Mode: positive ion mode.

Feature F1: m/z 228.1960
95.0856(100) "C7H11+"
175.1483(63) "C13H19+ loss of 2 H2O + NH3"
109.1013(63) "C8H13+"
81.0701(43) "C6H9+"
83.0857(33) "C6H11+"
97.1013(25) "C7H13+"
193.1588(25) "C13H21O+ loss of H2O + NH3"
133.1013(21) "C10H13+ loss of C3H13NO2"
119.0856(20) "C9H11+"
93.0700(14) "C7H9+"
111.0806(12) "C7H11O+"
228.1959(11) "C13H26NO2+ precursor"
147.1169(11) "C11H15+ loss of C2H11NO2"
151.1482(10) "C11H19+ loss of C2H7NO2"
Interpretation: The ion is C13H26NO2+. Retention 8.2 min.

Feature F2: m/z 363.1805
363.1793(100) "C20H27O6+ precursor"
345.1699(63) "C20H25O5+ loss of H2O"
317.1750(42) "C19H25O4+ loss of CH2O2"
299.1644(40) "C19H23O3+ loss of CH2O2 + H2O"
271.1699(28) "C18H23O2+ loss of C2H4O4"
285.1493(28) "C18H21O3+ loss of C2H6O3"
257.1532(26) "C17H21O2+"
239.1431(23) "C17H19O+"
327.1591(23) "C20H23O4+ loss of 2 H2O"
119.0858(21) "C9H11+"
243.1384(21) "C16H19O2+"
225.1284(21) "C16H17O+"
107.0857(20) "C8H11+"
171.1164(20) "C13H15+"
Interpretation: Likely formula C20H26O6 ([M+H]+, ion C20H27O6+). Retention 8.2 min.

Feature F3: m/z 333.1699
333.1699(100) "C19H25O5+ precursor"
315.1591(46) "C19H23O4+ loss of H2O"
287.1643(45) "C18H23O3+ loss of CH2O2"
269.1540(43) "C18H21O2+ loss of CH2O2 + H2O"
315.1957(35)
171.1171(31) "C13H15+"
185.1328(31) "C14H17+"
227.1432(31) "C16H19O+"
273.1491(28) "C17H21O3+ loss of C2H4O2"
245.1532(26) "C16H21O2+ loss of C3H4O3"
161.1330(26) "C12H17+"
297.1849(26)
213.1270(24) "C15H17O+"
297.1491(22) "C19H21O3+ loss of 2 H2O"
Interpretation: The ion is C19H25O5+. Retention 8.2 min.

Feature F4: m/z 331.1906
331.1906(100) "C20H27O4+ precursor"
313.1802(73) "C20H25O3+ loss of H2O"
285.1848(46) "C19H25O2+ loss of CH2O2"
313.1436(40)
295.1694(31) "C20H23O2+ loss of 2 H2O"
285.1491(30) "C18H21O3+ loss of C2H6O"
271.1676(27)
171.1169(24) "C13H15+"
271.1356(24)
225.1279(23) "C16H17O+"
243.1381(23) "C16H19O2+ loss of C4H8O2"
157.1015(21) "C12H13+"
197.1326(21) "C15H17+"
183.1167(20) "C14H15+"
Interpretation: The ion is C20H27O4+. Retention 8.2 min.

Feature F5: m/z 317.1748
317.1750(100) "C19H25O4+ precursor"
299.1643(65) "C19H23O3+ loss of H2O"
271.1695(57) "C18H23O2+ loss of CH2O2"
257.1543(23) "C17H21O2+ loss of C2H4O2"
253.1591(22) "C18H21O+ loss of CH2O2 + H2O"
211.1483(21) "C16H19+"
183.1168(21) "C14H15+"
171.1168(21) "C13H15+"
225.1636(21) "C17H21+ loss of C2H4O4"
239.1430(16) "C17H19O+ loss of C2H6O3"
119.0859(15) "C9H11+"
281.1541(15) "C19H21O2+ loss of 2 H2O"
229.1227(14) "C15H17O2+ loss of C4H8O2"
107.0853(14) "C8H11+"
Interpretation: The ion is C19H25O4+. Retention 8.2 min.

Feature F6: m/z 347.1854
347.1853(100) "C20H27O5+ precursor"
329.1749(73) "C20H25O4+ loss of H2O"
283.1697(39) "C19H23O2+ loss of CH2O2 + H2O"
301.1799(37) "C19H25O3+ loss of CH2O2"
311.1640(29) "C20H23O3+ loss of 2 H2O"
269.1528(25) "C18H21O2+ loss of C2H6O3"
287.1647(22) "C18H23O3+ loss of C2H4O2"
119.0853(20) "C9H11+"
171.1167(19) "C13H15+"
157.1014(19) "C12H13+"
185.1325(19) "C14H17+"
107.0856(18) "C8H11+"
301.1437(18) "C18H21O4+ loss of C2H6O"
145.1014(17) "C11H13+"
Interpretation: The ion is C20H27O5+. Retention 8.2 min.

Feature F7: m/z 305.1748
305.1750(100) "C18H25O4+ precursor"
287.1643(76) "C18H23O3+ loss of H2O"
259.1697(59) "C17H23O2+ loss of CH2O2"
245.1542(35) "C16H21O2+ loss of C2H4O2"
241.1589(33) "C17H21O+ loss of CH2O2 + H2O"
269.1540(29) "C18H21O2+ loss of 2 H2O"
159.1168(28) "C12H15+"
171.1168(27) "C13H15+"
157.1016(27) "C12H13+"
227.1425(25) "C16H19O+ loss of C2H6O3"
185.1329(24) "C14H17+"
119.0857(23) "C9H11+"
173.1329(22)
287.1288(20)
Interpretation: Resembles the [M+H]+ spectrum of parthenolide (C=C1C(=O)OC2C1CCC(C)=CCCC1(C)OC21, m/z 249.1485); the precursor differs by +C3H4O. Likely C18H24O4, observed as [M+H]+. The formula is firmer than the structure. Retention 8.3 min.

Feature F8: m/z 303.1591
303.1592(100) "C18H23O4+ precursor"
257.1540(44) "C17H21O2+ loss of CH2O2"
285.1488(44) "C18H21O3+ loss of H2O"
243.1378(29) "C16H19O2+ loss of C2H4O2"
285.1848(28)
239.1437(21) "C17H19O+ loss of CH2O2 + H2O"
157.1013(20) "C12H13+"
173.0967(20) "C12H13O+"
145.1015(19) "C11H13+"
183.1164(18) "C14H15+"
197.1328(18) "C15H17+"
171.1165(17) "C13H15+"
119.0855(17) "C9H11+"
173.1326(16) "C13H17+"
Interpretation: The ion is C18H23O4+. Retention 8.3 min.

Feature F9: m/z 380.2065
363.1801(100) "C20H27O6+ loss of NH3"
345.1698(88) "C20H25O5+ loss of H2O + NH3"
317.1744(55) "C19H25O4+ loss of CH5NO2"
331.1539(35) "C19H23O5+ loss of CH7NO"
299.1642(35) "C19H23O3+ loss of CH7NO3"
285.1487(28) "C18H21O3+ loss of C2H9NO3"
380.2098(27) "C20H30NO6+ precursor"
327.1586(25) "C20H23O4+ loss of 2 H2O + NH3"
271.1694(24) "C18H23O2+"
257.1535(23) "C17H21O2+"
303.1594(21) "C18H23O4+ loss of C2H7NO2"
345.2066(16)
327.1954(13)
253.1592(11) "C18H21O+"
Interpretation: Likely formula C20H26O6 ([M+NH4]+, ion C20H30NO6+). Retention 8.3 min.

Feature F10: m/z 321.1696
321.1695(100) "C18H25O5+ precursor"
303.1592(77) "C18H23O4+ loss of H2O"
257.1542(51) "C17H21O2+ loss of CH2O2 + H2O"
275.1640(45) "C17H23O3+ loss of CH2O2"
215.1434(40) "C15H19O+"
159.1172(39) "C12H15+"
243.1386(38) "C16H19O2+ loss of C2H6O3"
201.1272(35) "C14H17O+"
173.1328(34) "C13H17+"
187.1124(32) "C13H15O+"
171.1167(31) "C13H15+"
303.1960(31)
175.1111(29) "C12H15O+"
285.1493(29) "C18H21O3+ loss of 2 H2O"
Interpretation: Likely formula C18H24O5 ([M+H]+, ion C18H25O5+). Retention 8.3 min.

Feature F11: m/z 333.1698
333.1694(100) "C19H25O5+ precursor"
287.1644(52) "C18H23O3+ loss of CH2O2"
315.1592(47) "C19H23O4+ loss of H2O"
269.1540(36) "C18H21O2+ loss of CH2O2 + H2O"
315.1960(35)
227.1436(28) "C16H19O+"
273.1485(26) "C17H21O3+ loss of C2H4O2"
159.1172(24) "C12H15+"
213.1280(24) "C15H17O+"
185.1323(22) "C14H17+"
171.1175(22) "C13H15+"
107.0856(21) "C8H11+"
259.1696(19) "C17H23O2+ loss of C2H2O3"
297.1479(18) "C19H21O3+ loss of 2 H2O"
Interpretation: The ion is C19H25O5+. Retention 8.3 min.

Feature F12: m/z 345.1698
345.1683(100) "C20H25O5+ precursor"
327.1592(27) "C20H23O4+ loss of H2O"
299.1636(21) "C19H23O3+ loss of CH2O2"
281.1533(16) "C19H21O2+ loss of CH2O2 + H2O"
285.1489(15) "C18H21O3+ loss of C2H4O2"
327.1959(12)
267.1376(12) "C18H19O2+ loss of C2H6O3"
157.1013(11) "C12H13+"
183.1168(10) "C14H15+"
171.1171(10) "C13H15+"
225.1276(10) "C16H17O+"
239.1429(10) "C17H19O+"
257.1535(9) "C17H21O2+ loss of C3H4O3"
211.1489(9) "C16H19+"
Interpretation: The ion is C20H25O5+. Retention 8.3 min.

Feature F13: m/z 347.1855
347.1851(100) "C20H27O5+ precursor"
329.1746(71) "C20H25O4+ loss of H2O"
283.1693(36) "C19H23O2+ loss of CH2O2 + H2O"
301.1802(32) "C19H25O3+ loss of CH2O2"
287.1644(24) "C18H23O3+ loss of C2H4O2"
311.1650(20) "C20H23O3+ loss of 2 H2O"
269.1544(18) "C18H21O2+ loss of C2H6O3"
197.1322(17) "C15H17+"
255.1741(15) "C18H23O+ loss of C2H4O4"
241.1591(15) "C17H21O+"
227.1439(14) "C16H19O+"
145.1014(14) "C11H13+"
95.0857(13) "C7H11+"
171.1171(13) "C13H15+"
Interpretation: The ion is C20H27O5+. Retention 8.3 min.

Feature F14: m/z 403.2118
403.2125(100) "C23H31O6+ precursor"
385.2014(56) "C23H29O5+ loss of H2O"
339.1957(29) "C22H27O3+ loss of CH2O2 + H2O"
311.1651(26) "C20H23O3+ loss of C3H8O3"
95.0856(25) "C7H11+"
195.1173(24) "C15H15+"
367.1909(24) "C23H27O4+ loss of 2 H2O"
107.0857(24) "C8H11+"
357.2062(23) "C22H29O4+ loss of CH2O2"
368.1924(23)
297.1851(23) "C20H25O2+"
325.1793(21) "C21H25O3+ loss of C2H6O3"
93.0699(21) "C7H9+"
145.1014(20) "C11H13+"
Interpretation: The ion is C23H31O6+. Retention 8.4 min.

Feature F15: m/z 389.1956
389.1947(100) "C22H29O6+ precursor"
371.1855(30) "C22H27O5+ loss of H2O"
283.1694(20) "C19H23O2+"
329.1751(17) "C20H25O4+ loss of C2H4O2"
311.1655(16)
353.1725(16)
325.1802(15) "C21H25O3+ loss of CH2O2 + H2O"
343.1903(15) "C21H27O4+ loss of CH2O2"
171.1168(12) "C13H15+"
157.1011(11) "C12H13+"
335.1638(11) "C22H23O3+ loss of 3 H2O"
119.0856(11) "C9H11+"
183.1170(11) "C14H15+"
133.1012(10) "C10H13+"
Interpretation: The ion is C22H29O6+. Retention 8.4 min.

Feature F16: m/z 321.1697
321.1696(100) "C18H25O5+ precursor"
303.1595(60) "C18H23O4+ loss of H2O"
257.1536(46) "C17H21O2+ loss of CH2O2 + H2O"
275.1646(39) "C17H23O3+ loss of CH2O2"
304.1633(31)
303.1956(31)
261.1481(29) "C16H21O3+ loss of C2H4O2"
275.2010(28)
133.1014(26) "C10H13+"
243.1373(26) "C16H19O2+ loss of C2H6O3"
285.1481(26) "C18H21O3+ loss of 2 H2O"
175.1483(24) "C13H19+"
229.1584(23) "C16H21O+ loss of C2H4O4"
159.1177(23) "C12H15+"
Interpretation: Likely formula C18H24O5 ([M+H]+, ion C18H25O5+). Retention 8.4 min.

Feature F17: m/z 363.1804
363.1796(100) "C20H27O6+ precursor"
345.1696(45) "C20H25O5+ loss of H2O"
299.1646(43) "C19H23O3+ loss of CH2O2 + H2O"
317.1754(40) "C19H25O4+ loss of CH2O2"
257.1530(32) "C17H21O2+"
285.1489(31) "C18H21O3+ loss of C2H6O3"
345.2077(29)
171.1164(27) "C13H15+"
159.1173(26) "C12H15+"
327.1974(26)
327.1588(24) "C20H23O4+ loss of 2 H2O"
299.2012(23)
211.1486(22) "C16H19+"
229.1231(21) "C15H17O2+"
Interpretation: Likely formula C20H26O6 ([M+H]+, ion C20H27O6+). Retention 8.4 min.

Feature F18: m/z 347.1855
347.1852(100) "C20H27O5+ precursor"
329.1750(61) "C20H25O4+ loss of H2O"
283.1694(44) "C19H23O2+ loss of CH2O2 + H2O"
301.1803(44) "C19H25O3+ loss of CH2O2"
311.1642(32) "C20H23O3+ loss of 2 H2O"
133.1015(21) "C10H13+"
157.1018(21) "C12H13+"
287.1649(21) "C18H23O3+ loss of C2H4O2"
119.0857(20) "C9H11+"
171.1174(19) "C13H15+"
159.1170(19) "C12H15+"
227.1431(19) "C16H19O+"
329.1372(18)
145.1015(17) "C11H13+"
Interpretation: The ion is C20H27O5+. Retention 8.4 min.

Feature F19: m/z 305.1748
305.1753(100) "C18H25O4+ precursor"
287.1645(78) "C18H23O3+ loss of H2O"
259.1698(57) "C17H23O2+ loss of CH2O2"
241.1227(41) "C16H17O2+ loss of C2H8O2"
245.1548(39)
159.1171(34) "C12H15+"
171.1173(31) "C13H15+"
241.1590(29) "C17H21O+ loss of CH2O2 + H2O"
227.1432(24) "C16H19O+ loss of C2H6O3"
269.1534(24) "C18H21O2+ loss of 2 H2O"
185.1332(24) "C14H17+"
199.1471(24)
199.1122(23) "C14H15O+"
189.0907(22) "C12H13O2+"
Interpretation: The ion is C18H25O4+. Retention 8.5 min.

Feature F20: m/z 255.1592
195.1380(100) "C12H19O2+ loss of C2H4O2"
109.1013(17) "C8H13+"
149.1326(13) "C11H17+"
139.0754(12) "C8H11O2+"
151.1482(11) "C11H19+"
167.1431(9) "C11H19O+ loss of C3H4O3"
255.1594(8) "C14H23O4+ precursor"
141.0005(6)
137.0961(6) "C9H13O+"
158.0271(6)
95.0855(5) "C7H11+"
191.1430(4) "C13H19O+ loss of CH2O2 + H2O"
125.0961(4) "C8H13O+"
135.0806(4) "C9H11O+"
Interpretation: The ion is C14H23O4+. Retention 8.5 min.

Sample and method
Source given for the study: environmental samples
MS platform: Q Exactive
Method: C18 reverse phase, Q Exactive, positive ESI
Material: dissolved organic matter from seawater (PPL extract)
Extract: solid phase extraction (PPL), methanol
Project: Lab ETNP 2017 and 2018
